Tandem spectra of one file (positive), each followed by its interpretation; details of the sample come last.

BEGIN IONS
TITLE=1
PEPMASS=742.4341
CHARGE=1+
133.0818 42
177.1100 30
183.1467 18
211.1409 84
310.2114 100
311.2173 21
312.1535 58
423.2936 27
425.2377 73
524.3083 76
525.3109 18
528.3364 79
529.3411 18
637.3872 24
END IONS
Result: Likely formula C34H59N7O11 ([M+H]+, ion C34H60N7O11+). Estimated probability 0.93. Observed at 3.6 min.
Assigned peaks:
  211.1409 C6H19N4O4+
  310.2114 C16H28N3O3+
  637.3872 C31H53N6O8+

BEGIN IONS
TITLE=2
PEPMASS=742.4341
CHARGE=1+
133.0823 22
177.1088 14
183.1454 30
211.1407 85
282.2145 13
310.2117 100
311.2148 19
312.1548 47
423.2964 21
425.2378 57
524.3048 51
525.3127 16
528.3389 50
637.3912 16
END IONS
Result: Likely formula C34H59N7O11 ([M+H]+, ion C34H60N7O11+). Estimated probability 0.95. Observed at 3.6 min.
Assigned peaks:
  211.1407 C6H19N4O4+
  310.2117 C16H28N3O3+
  637.3912 C31H53N6O8+

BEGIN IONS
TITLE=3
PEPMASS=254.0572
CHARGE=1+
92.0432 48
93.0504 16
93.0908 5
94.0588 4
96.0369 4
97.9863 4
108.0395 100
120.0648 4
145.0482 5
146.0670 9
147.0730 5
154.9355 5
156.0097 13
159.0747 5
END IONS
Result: Likely formula C10H11N3O3S ([M+H]+, ion C10H12N3O3S+). Estimated probability 0.94. Observed at 3.7 min.
Assigned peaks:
  97.9863 C3NO3+
  156.0097 C6H6NO2S+

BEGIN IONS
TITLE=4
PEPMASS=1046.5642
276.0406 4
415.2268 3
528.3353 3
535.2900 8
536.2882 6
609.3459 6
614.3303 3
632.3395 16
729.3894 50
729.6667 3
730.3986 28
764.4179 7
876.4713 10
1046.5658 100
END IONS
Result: No confident match or formula. Observed at 3.7 min.

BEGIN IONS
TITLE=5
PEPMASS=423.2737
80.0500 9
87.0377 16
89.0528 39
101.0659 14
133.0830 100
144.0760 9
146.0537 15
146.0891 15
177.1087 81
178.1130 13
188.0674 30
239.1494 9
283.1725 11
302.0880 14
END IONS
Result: No confident match or formula. Observed at 3.7 min.

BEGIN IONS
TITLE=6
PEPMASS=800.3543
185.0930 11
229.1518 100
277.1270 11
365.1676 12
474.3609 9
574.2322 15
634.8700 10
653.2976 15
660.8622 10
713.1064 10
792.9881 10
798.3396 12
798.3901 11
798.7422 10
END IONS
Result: No annotation. Observed at 4.1 min.

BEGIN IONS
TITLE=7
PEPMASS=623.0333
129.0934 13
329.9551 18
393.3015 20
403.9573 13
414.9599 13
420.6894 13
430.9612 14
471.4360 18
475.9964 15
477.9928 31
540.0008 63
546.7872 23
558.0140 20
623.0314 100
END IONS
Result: No annotation. Observed at 4.7 min.

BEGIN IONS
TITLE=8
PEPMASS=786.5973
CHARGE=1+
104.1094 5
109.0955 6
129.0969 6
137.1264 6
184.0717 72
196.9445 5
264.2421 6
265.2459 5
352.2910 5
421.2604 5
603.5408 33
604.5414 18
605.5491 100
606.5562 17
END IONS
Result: phosphatidylcholine; PC 36:2; C44H84NO8P; [M+H]+. Observed at 5.9 min.
Assigned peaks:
  605.5491 C39H73O4+

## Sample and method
Sample origin: Homo sapiens
MS platform: maXis
This injection: extract: ethyl acetate and methanol; clinical group: cystic fibrosis; material: sputum; method: Bruker maXis Impact II, C18 reversed-phase LC-MS/MS
Study: Longitudinal CF Sputum Samples
Tags: Cystic Fibrosis
Accession: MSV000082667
